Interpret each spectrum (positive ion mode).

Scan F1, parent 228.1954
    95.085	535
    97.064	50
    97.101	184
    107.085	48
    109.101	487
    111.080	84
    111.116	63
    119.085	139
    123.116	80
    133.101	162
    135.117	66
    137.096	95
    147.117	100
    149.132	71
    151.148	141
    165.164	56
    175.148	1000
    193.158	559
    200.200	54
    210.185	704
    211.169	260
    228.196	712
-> Ion formula C13H26NO2+; adduct and structure open. Likely class: Fatty Acyls. RT = 6.6 min.
Peaks: 228.196 C13H26NO2+ (precursor) | 211.169 C13H23O2+ (loss of NH3) | 210.185 C13H24NO+ (loss of H2O) | 200.200 C12H26NO+ (loss of CO) | 193.158 C13H21O+ (loss of H2O + NH3) | 175.148 C13H19+ (loss of 2 H2O + NH3) | 165.164 C12H21+ (loss of CH5NO2) | 151.148 C11H19+ (loss of C2H7NO2) | 149.132 C11H17+ (loss of C2H9NO2) | 147.117 C11H15+ (loss of C2H11NO2) | 135.117 C10H15+ (loss of C3H11NO2) | 133.101 C10H13+ (loss of C3H13NO2) | 123.116 C9H15+ | 119.085 C9H11+ | 111.116 C8H15+ | 111.080 C7H11O+ | 109.101 C8H13+ | 107.085 C8H11+ | 97.101 C7H13+ | 97.064 C6H9O+ | 95.085 C7H11+

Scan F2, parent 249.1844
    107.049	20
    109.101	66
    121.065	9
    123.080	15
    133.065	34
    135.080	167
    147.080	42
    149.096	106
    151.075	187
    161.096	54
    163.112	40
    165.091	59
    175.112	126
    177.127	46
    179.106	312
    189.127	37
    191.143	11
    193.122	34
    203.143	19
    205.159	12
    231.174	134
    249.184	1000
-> Ion C16H25O2+, likely [M+H]+ of C16H24O2; structure open. RT = 9.7 min.
Peaks: 249.184 C16H25O2+ (precursor) | 231.174 C16H23O+ (loss of H2O) | 203.143 C14H19O+ (loss of C2H6O) | 193.122 C12H17O2+ (loss of C4H8) | 189.127 C13H17O+ (loss of C3H8O) | 179.106 C11H15O2+ (loss of C5H10) | 177.127 C12H17O+ (loss of C4H8O) | 175.112 C12H15O+ (loss of C4H10O) | 165.091 C10H13O2+ (loss of C6H12) | 163.112 C11H15O+ (loss of C5H10O) | 161.096 C11H13O+ (loss of C5H12O) | 151.075 C9H11O2+ (loss of C7H14) | 149.096 C10H13O+ | 147.080 C10H11O+ | 135.080 C9H11O+ | 133.065 C9H9O+ | 123.080 C8H11O+ | 109.101 C8H13+ | 107.049 C7H7O+

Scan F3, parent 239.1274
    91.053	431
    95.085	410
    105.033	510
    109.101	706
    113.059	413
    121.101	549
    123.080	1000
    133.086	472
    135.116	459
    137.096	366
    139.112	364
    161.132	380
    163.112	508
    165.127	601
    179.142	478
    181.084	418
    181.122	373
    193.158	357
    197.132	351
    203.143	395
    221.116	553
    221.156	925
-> Ion C13H19O4+, likely [M+H]+ of C13H18O4; structure open. RT = 6.1 min.
Peaks: 221.116 C13H17O3+ (loss of H2O) | 181.122 C11H17O2+ (loss of C2H2O2) | 165.127 C11H17O+ (loss of C2H2O3) | 163.112 C11H15O+ (loss of C2H4O3) | 161.132 C12H17+ (loss of CH2O4) | 139.112 C9H15O+ | 137.096 C9H13O+ | 135.116 C10H15+ | 133.086 C6H13O3+ | 123.080 C8H11O+ | 121.101 C9H13+ | 113.059 C6H9O2+ | 109.101 C8H13+ | 105.033 C7H5O+ | 95.085 C7H11+ | 91.053 C7H7+

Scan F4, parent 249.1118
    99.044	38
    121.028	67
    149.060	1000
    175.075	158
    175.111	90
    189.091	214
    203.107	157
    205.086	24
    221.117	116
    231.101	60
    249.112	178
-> Ion formula C14H17O4+; adduct and structure open. RT = 5.7 min.
Peaks: 249.112 C14H17O4+ (precursor) | 231.101 C14H15O3+ (loss of H2O) | 221.117 C13H17O3+ (loss of CO) | 203.107 C13H15O2+ (loss of CH2O2) | 189.091 C12H13O2+ (loss of C2H4O2) | 175.111 C12H15O+ (loss of C2H2O3) | 175.075 C11H11O2+ (loss of C3H6O2) | 149.060 C9H9O2+ | 121.028 C7H5O2+

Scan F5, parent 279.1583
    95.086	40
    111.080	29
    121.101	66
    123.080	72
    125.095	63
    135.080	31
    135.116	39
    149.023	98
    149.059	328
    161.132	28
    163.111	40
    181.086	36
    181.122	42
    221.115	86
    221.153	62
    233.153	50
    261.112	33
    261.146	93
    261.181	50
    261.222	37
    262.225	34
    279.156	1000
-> Ion formula C16H23O4+; adduct and structure open. RT = 5.2 min.
Peaks: 279.156 C16H23O4+ (precursor) | 233.153 C15H21O2+ (loss of CH2O2) | 221.153 C14H21O2+ (loss of C2H2O2) | 181.122 C11H17O2+ (loss of C5H6O2) | 181.086 C10H13O3+ (loss of C6H10O) | 163.111 C11H15O+ | 161.132 C12H17+ | 149.059 C9H9O2+ | 149.023 C8H5O3+ | 135.116 C10H15+ | 135.080 C9H11O+ | 125.095 C8H13O+ | 123.080 C8H11O+ | 121.101 C9H13+ | 111.080 C7H11O+ | 95.086 C7H11+

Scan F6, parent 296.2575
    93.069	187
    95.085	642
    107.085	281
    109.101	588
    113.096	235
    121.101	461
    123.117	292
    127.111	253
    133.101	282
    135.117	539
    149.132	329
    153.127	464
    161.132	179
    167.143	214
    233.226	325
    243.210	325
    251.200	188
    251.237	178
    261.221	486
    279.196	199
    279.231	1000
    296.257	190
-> Ion formula C18H34NO2+; adduct and structure open. RT = 6.4 min.
Peaks: 296.257 C18H34NO2+ (precursor) | 279.231 C18H31O2+ (loss of NH3) | 261.221 C18H29O+ (loss of H2O + NH3) | 251.237 C17H31O+ (loss of CH3NO) | 251.200 C16H27O2+ (loss of C2H7N) | 243.210 C18H27+ (loss of 2 H2O + NH3) | 233.226 C17H29+ (loss of CH5NO2) | 167.143 C11H19O+ | 161.132 C12H17+ | 153.127 C10H17O+ | 149.132 C11H17+ | 135.117 C10H15+ | 133.101 C10H13+ | 127.111 C8H15O+ | 123.117 C9H15+ | 121.101 C9H13+ | 113.096 C7H13O+ | 109.101 C8H13+ | 107.085 C8H11+ | 95.085 C7H11+ | 93.069 C7H9+

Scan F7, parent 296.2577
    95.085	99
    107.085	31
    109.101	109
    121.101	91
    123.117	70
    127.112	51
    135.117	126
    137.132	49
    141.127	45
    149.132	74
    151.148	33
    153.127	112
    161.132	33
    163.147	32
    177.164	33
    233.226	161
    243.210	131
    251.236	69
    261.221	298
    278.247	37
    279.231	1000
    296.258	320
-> Ion formula C18H34NO2+; adduct and structure open. RT = 9.7 min.
Peaks: 296.258 C18H34NO2+ (precursor) | 279.231 C18H31O2+ (loss of NH3) | 261.221 C18H29O+ (loss of H2O + NH3) | 251.236 C17H31O+ (loss of CH3NO) | 243.210 C18H27+ (loss of 2 H2O + NH3) | 233.226 C17H29+ (loss of CH5NO2) | 153.127 C10H17O+ | 149.132 C11H17+ | 141.127 C9H17O+ | 137.132 C10H17+ | 135.117 C10H15+ | 127.112 C8H15O+ | 123.117 C9H15+ | 121.101 C9H13+ | 109.101 C8H13+ | 95.085 C7H11+

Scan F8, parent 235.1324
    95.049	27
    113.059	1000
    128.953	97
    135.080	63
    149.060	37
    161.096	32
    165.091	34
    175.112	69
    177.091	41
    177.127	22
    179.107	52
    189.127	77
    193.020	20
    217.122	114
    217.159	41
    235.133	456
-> Ion formula C14H19O3+; adduct and structure open. RT = 6.6 min.
Peaks: 235.133 C14H19O3+ (precursor) | 217.122 C14H17O2+ (loss of H2O) | 189.127 C13H17O+ (loss of CH2O2) | 179.107 C11H15O2+ (loss of C3H4O) | 177.091 C11H13O2+ (loss of C3H6O) | 175.112 C12H15O+ (loss of C2H4O2) | 135.080 C9H11O+ | 113.059 C6H9O2+

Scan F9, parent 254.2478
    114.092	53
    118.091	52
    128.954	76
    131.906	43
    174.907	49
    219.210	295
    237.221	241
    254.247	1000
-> Ion formula C16H32NO+; adduct and structure open. RT = 0.9 min.
Peaks: 254.247 C16H32NO+ (precursor) | 237.221 C16H29O+ (loss of NH3) | 219.210 C16H27+ (loss of H2O + NH3) | 114.092 C6H12NO+

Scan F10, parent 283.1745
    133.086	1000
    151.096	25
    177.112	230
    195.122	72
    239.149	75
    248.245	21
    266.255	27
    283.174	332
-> Best structure, with high confidence: Hexaethylene glycol, OCCOCCOCCOCCOCCOCCO (C12H26O7, [M+H]+). Likely class: Organooxygen compounds. RT = 3.1 min.
Ranked candidates for C12H26O7 [M+H]+: 96% Hexaethylene glycol, OCCOCCOCCOCCOCCOCCO | 4% not listed
Peaks: 283.174 C12H27O7+ (precursor) | 239.149 C10H23O6+ (loss of C2H4O) | 195.122 C8H19O5+ (*OCCOCCOCCOCCO) | 177.112 C8H17O4+ (*CCOCCOCCOCCO) | 133.086 C6H13O3+ (*CCOCCOCCO)

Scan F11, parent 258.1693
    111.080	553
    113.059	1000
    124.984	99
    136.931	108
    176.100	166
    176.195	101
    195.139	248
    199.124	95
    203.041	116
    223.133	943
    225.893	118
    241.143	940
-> Ion C13H24NO4+, likely [M+NH4]+ of C13H20O4; structure open. RT = 5.5 min.
Peaks: 241.143 C13H21O4+ (loss of NH3) | 223.133 C13H19O3+ (loss of H2O + NH3) | 113.059 C6H9O2+ | 111.080 C7H11O+

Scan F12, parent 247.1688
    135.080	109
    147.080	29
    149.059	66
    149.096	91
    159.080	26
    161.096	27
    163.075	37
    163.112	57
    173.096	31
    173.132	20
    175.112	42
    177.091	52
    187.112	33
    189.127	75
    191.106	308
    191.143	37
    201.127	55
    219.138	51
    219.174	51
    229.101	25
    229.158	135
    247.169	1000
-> Ion formula C16H23O2+; adduct and structure open. RT = 9.8 min.
Peaks: 247.169 C16H23O2+ (precursor) | 229.158 C16H21O+ (loss of H2O) | 219.174 C15H23O+ (loss of CO) | 219.138 C14H19O2+ (loss of C2H4) | 201.127 C14H17O+ (loss of C2H6O) | 191.143 C13H19O+ (loss of C3H4O) | 191.106 C12H15O2+ (loss of C4H8) | 189.127 C13H17O+ (loss of C3H6O) | 187.112 C13H15O+ (loss of C3H8O) | 177.091 C11H13O2+ (loss of C5H10) | 175.112 C12H15O+ (loss of C4H8O) | 173.132 C13H17+ (loss of C3H6O2) | 173.096 C12H13O+ (loss of C4H10O) | 163.112 C11H15O+ (loss of C5H8O) | 163.075 C10H11O2+ (loss of C6H12) | 161.096 C11H13O+ (loss of C5H10O) | 159.080 C11H11O+ (loss of C5H12O) | 149.096 C10H13O+ (loss of C6H10O) | 149.059 C9H9O2+ (loss of C7H14) | 147.080 C10H11O+ | 135.080 C9H11O+

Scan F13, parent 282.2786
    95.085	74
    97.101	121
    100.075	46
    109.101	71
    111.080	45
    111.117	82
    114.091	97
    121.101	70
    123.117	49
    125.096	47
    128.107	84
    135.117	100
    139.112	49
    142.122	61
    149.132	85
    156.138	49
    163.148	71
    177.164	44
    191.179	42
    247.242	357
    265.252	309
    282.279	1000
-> [M+H]+ of FA 18:1 amide, C18H35NO; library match, given at the level the spectrum supports. Belongs to fatty acid amide. RT = 6.5 min.
Peaks: 282.279 C18H36NO+ (precursor) | 265.252 C18H33O+ (loss of NH3) | 247.242 C18H31+ (loss of H2O + NH3) | 156.138 C9H18NO+ | 149.132 C11H17+ | 142.122 C8H16NO+ | 139.112 C9H15O+ | 135.117 C10H15+ | 128.107 C7H14NO+ | 125.096 C8H13O+ | 123.117 C9H15+ | 121.101 C9H13+ | 114.091 C6H12NO+ | 111.117 C8H15+ | 111.080 C7H11O+ | 109.101 C8H13+ | 100.075 C5H10NO+ | 97.101 C7H13+ | 95.085 C7H11+

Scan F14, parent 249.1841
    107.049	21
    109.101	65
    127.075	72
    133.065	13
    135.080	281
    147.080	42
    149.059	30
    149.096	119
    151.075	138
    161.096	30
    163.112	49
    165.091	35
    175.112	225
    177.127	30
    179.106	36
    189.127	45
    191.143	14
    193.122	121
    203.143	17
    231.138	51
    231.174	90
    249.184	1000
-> Ion formula C16H25O2+; adduct and structure open. RT = 8.6 min.
Peaks: 249.184 C16H25O2+ (precursor) | 231.174 C16H23O+ (loss of H2O) | 203.143 C14H19O+ (loss of C2H6O) | 193.122 C12H17O2+ (loss of C4H8) | 191.143 C13H19O+ (loss of C3H6O) | 189.127 C13H17O+ (loss of C3H8O) | 179.106 C11H15O2+ (loss of C5H10) | 177.127 C12H17O+ (loss of C4H8O) | 175.112 C12H15O+ (loss of C4H10O) | 165.091 C10H13O2+ (loss of C6H12) | 163.112 C11H15O+ (loss of C5H10O) | 161.096 C11H13O+ (loss of C5H12O) | 151.075 C9H11O2+ (loss of C7H14) | 149.096 C10H13O+ | 149.059 C9H9O2+ | 147.080 C10H11O+ | 135.080 C9H11O+ | 133.065 C9H9O+ | 127.075 C7H11O2+ | 109.101 C8H13+ | 107.049 C7H7O+

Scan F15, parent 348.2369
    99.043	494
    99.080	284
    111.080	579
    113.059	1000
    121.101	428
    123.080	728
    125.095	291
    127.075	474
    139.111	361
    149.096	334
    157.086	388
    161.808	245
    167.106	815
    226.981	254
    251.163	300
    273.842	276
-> Best ion formula, uncertain: C17H34NO6+. RT = 4.6 min.
Peaks: 251.163 C15H23O3+ (loss of C2H11NO3) | 167.106 C10H15O2+ | 157.086 C8H13O3+ | 149.096 C10H13O+ | 139.111 C9H15O+ | 127.075 C7H11O2+ | 125.095 C8H13O+ | 123.080 C8H11O+ | 121.101 C9H13+ | 113.059 C6H9O2+ | 111.080 C7H11O+ | 99.080 C6H11O+ | 99.043 C5H7O2+

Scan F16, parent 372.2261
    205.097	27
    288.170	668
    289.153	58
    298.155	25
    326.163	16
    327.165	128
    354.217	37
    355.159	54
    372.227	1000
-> Ion C21H30N3O3+, likely [M+H]+ of C21H29N3O3; structure open. RT = 6.8 min.
Ranked candidates for C21H29N3O3 [M+H]+: 7% CC(C)CC(=O)N1CCC(CC(=O)O)C(Cc2nc3ccccc3n2C)C1 | 4% Cc1ccc2nc(CC3CN(C(=O)CC(C)C)CCC3CC(=O)O)[nH]c2c1 | 89% not listed
Peaks: 372.227 C21H30N3O3+ (precursor) | 354.217 C21H28N3O2+ (loss of H2O) | 289.153 C16H21N2O3+ (loss of C5H9N) | 288.170 C16H22N3O2+ (loss of C5H8O) | 205.097 C11H13N2O2+

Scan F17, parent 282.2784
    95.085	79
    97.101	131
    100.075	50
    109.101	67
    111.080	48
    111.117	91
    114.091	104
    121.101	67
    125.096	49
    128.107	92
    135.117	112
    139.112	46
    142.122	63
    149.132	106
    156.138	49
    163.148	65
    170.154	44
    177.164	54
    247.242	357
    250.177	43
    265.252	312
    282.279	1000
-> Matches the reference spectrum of FA 18:1 amide: C18H35NO, ion [M+H]+. The chain is known only by its carbons and double bonds. RT = 5.4 min.
Peaks: 282.279 C18H36NO+ (precursor) | 265.252 C18H33O+ (loss of NH3) | 247.242 C18H31+ (loss of H2O + NH3) | 170.154 C10H20NO+ | 156.138 C9H18NO+ | 149.132 C11H17+ | 142.122 C8H16NO+ | 139.112 C9H15O+ | 135.117 C10H15+ | 128.107 C7H14NO+ | 125.096 C8H13O+ | 121.101 C9H13+ | 114.091 C6H12NO+ | 111.117 C8H15+ | 111.080 C7H11O+ | 109.101 C8H13+ | 100.075 C5H10NO+ | 97.101 C7H13+ | 95.085 C7H11+

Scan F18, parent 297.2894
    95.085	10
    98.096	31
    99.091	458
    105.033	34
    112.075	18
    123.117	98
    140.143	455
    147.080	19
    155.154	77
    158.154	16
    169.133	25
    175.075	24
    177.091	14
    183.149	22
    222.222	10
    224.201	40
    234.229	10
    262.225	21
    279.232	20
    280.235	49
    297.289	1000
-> Ion C18H37N2O+, likely [M+H]+ of C18H36N2O; structure open. RT = 9.5 min.
Ranked candidates for C18H36N2O [M+H]+: 16% N-(2,2,6,6-tetramethylpiperidin-4-yl)nonanamide, CCCCCCCCC(=O)NC1CC(C)(C)NC(C)(C)C1 | 14% CC1(C)CC(OC2CC(C)(C)NC(C)(C)C2)CC(C)(C)N1 | 10% CC1(C)CCCC(C)(C)N1N1C(C)(C)CC(O)CC1(C)C | 60% not listed
Peaks: 297.289 C18H37N2O+ (precursor) | 224.201 C14H26NO+ (loss of C4H11N) | 183.149 C10H19N2O+ | 169.133 C9H17N2O+ | 155.154 C9H19N2+ | 140.143 C9H18N+ | 123.117 C9H15+ | 99.091 C5H11N2+ | 98.096 C6H12N+

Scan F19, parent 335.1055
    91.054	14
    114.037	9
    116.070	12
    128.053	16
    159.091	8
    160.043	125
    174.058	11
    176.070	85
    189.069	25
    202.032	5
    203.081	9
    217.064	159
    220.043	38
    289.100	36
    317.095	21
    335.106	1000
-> C16H18N2O4S, [M+H]+: Penicillin G or an isomer (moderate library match). CC1(C)SC2C(N=C(O)Cc3ccccc3)C(=O)N2C1C(=O)O. (Organic acids and derivatives > Carboxylic acids and derivatives). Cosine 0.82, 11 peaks. RT = 2.7 min.
Peaks: 335.106 C16H19N2O4S+ (precursor) | 317.095 C16H17N2O3S+ (loss of H2O) | 289.100 C15H17N2O2S+ (loss of CH2O2) | 220.043 C11H10NO2S+ | 217.064 C8H13N2O3S+ | 203.081 C11H11N2O2+ | 176.070 C10H10NO2+ | 174.058 C7H12NO2S+ | 160.043 C6H10NO2S+ | 128.053 C6H10NS+ | 116.070 C5H10NO2+ | 114.037 C5H8NS+ | 91.054 C7H7+

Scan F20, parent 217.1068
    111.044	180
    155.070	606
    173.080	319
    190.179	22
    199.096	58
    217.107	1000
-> Best formula C10H16O5 as [M+H]+; not identified further. RT = 2.4 min.
Peaks: 217.107 C10H17O5+ (precursor) | 199.096 C10H15O4+ (loss of H2O) | 173.080 C8H13O4+ (loss of C2H4O) | 155.070 C8H11O3+ (loss of C2H6O2) | 111.044 C6H7O2+

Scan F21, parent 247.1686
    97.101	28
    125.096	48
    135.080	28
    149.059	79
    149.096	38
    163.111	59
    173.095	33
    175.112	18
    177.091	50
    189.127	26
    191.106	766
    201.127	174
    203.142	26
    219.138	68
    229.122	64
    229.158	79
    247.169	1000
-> Ion C16H23O2+, likely [M+H]+ of C16H22O2; structure open. RT = 8.6 min.
Peaks: 247.169 C16H23O2+ (precursor) | 229.158 C16H21O+ (loss of H2O) | 219.138 C14H19O2+ (loss of C2H4) | 201.127 C14H17O+ (loss of C2H6O) | 191.106 C12H15O2+ (loss of C4H8) | 177.091 C11H13O2+ (loss of C5H10) | 173.095 C12H13O+ (loss of C4H10O) | 163.111 C11H15O+ (loss of C5H8O) | 149.096 C10H13O+ (loss of C6H10O) | 149.059 C9H9O2+ (loss of C7H14) | 125.096 C8H13O+

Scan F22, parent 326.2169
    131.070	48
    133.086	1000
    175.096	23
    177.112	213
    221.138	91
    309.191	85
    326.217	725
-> Ion C14H32NO7+, likely [M+NH4]+ of C14H28O7; structure open. RT = 4.0 min.
Ranked candidates: 50% 21-Crown-7, C1COCCOCCOCCOCCOCCOCCO1 as [M+NH4]+ | 14% C=COCCOCCOCCOCCOCCOCCO as [M+NH4]+ | 5% 2-methyl-1,3,6,9,12,15,18-heptaoxacycloicosane, CC1OCCOCCOCCOCCOCCOCCO1 as [M+NH4]+ | 4% NCCOCCOCCOCCOCCOCCOCCO as [M+H]+ | 27% not listed
Peaks: 326.217 C14H32NO7+ (precursor) | 309.191 C14H29O7+ (loss of NH3) | 221.138 C10H21O5+ | 177.112 C8H17O4+ | 133.086 C6H13O3+ | 131.070 C6H11O3+

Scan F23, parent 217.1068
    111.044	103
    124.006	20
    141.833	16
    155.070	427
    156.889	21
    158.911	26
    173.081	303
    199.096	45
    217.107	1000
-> Formula C10H16O5 ([M+H]+), rings plus double bonds: 3. No structure assigned. RT = 0.3 min.
Peaks: 217.107 C10H17O5+ (precursor) | 199.096 C10H15O4+ (loss of H2O) | 173.081 C8H13O4+ (loss of C2H4O) | 155.070 C8H11O3+ (loss of C2H6O2) | 111.044 C6H7O2+

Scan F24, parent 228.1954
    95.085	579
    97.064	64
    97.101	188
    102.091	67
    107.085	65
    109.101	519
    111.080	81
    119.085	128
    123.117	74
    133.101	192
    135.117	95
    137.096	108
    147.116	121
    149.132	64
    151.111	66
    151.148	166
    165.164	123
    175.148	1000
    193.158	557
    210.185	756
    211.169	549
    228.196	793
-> Ion formula C13H26NO2+; adduct and structure open. Likely class: Fatty Acyls. RT = 5.7 min.
Peaks: 228.196 C13H26NO2+ (precursor) | 211.169 C13H23O2+ (loss of NH3) | 210.185 C13H24NO+ (loss of H2O) | 193.158 C13H21O+ (loss of H2O + NH3) | 175.148 C13H19+ (loss of 2 H2O + NH3) | 165.164 C12H21+ (loss of CH5NO2) | 151.148 C11H19+ (loss of C2H7NO2) | 151.111 C10H15O+ (loss of C3H11NO) | 149.132 C11H17+ (loss of C2H9NO2) | 147.116 C11H15+ (loss of C2H11NO2) | 135.117 C10H15+ (loss of C3H11NO2) | 133.101 C10H13+ (loss of C3H13NO2) | 123.117 C9H15+ | 119.085 C9H11+ | 111.080 C7H11O+ | 109.101 C8H13+ | 107.085 C8H11+ | 102.091 C5H12NO+ | 97.101 C7H13+ | 97.064 C6H9O+ | 95.085 C7H11+

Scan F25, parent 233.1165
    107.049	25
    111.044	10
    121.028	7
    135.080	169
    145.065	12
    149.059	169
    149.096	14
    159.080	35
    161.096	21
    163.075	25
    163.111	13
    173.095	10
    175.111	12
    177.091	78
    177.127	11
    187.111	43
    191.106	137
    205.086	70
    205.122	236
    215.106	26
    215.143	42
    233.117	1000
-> Ion formula C14H17O3+; adduct and structure open. RT = 8.0 min.
Peaks: 233.117 C14H17O3+ (precursor) | 215.106 C14H15O2+ (loss of H2O) | 205.122 C13H17O2+ (loss of CO) | 205.086 C12H13O3+ (loss of C2H4) | 191.106 C12H15O2+ (loss of C2H2O) | 187.111 C13H15O+ (loss of CH2O2) | 177.127 C12H17O+ (loss of C2O2) | 177.091 C11H13O2+ (loss of C3H4O) | 175.111 C12H15O+ (loss of C2H2O2) | 173.095 C12H13O+ (loss of C2H4O2) | 163.111 C11H15O+ (loss of C3H2O2) | 163.075 C10H11O2+ (loss of C4H6O) | 161.096 C11H13O+ (loss of C3H4O2) | 159.080 C11H11O+ (loss of C3H6O2) | 149.096 C10H13O+ (loss of C4H4O2) | 149.059 C9H9O2+ (loss of C5H8O) | 145.065 C10H9O+ (loss of C4H8O2) | 135.080 C9H11O+ (loss of C5H6O2) | 111.044 C6H7O2+ | 107.049 C7H7O+

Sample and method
Organism: Homo sapiens
Instrument: LTQ Orbitrap Velos
Method: lipidomics, positive mode
Time: 12 hours
Material: Calu-3 2B4 cells
Treatment: MERS-CoV delta16 mutant infection
Title: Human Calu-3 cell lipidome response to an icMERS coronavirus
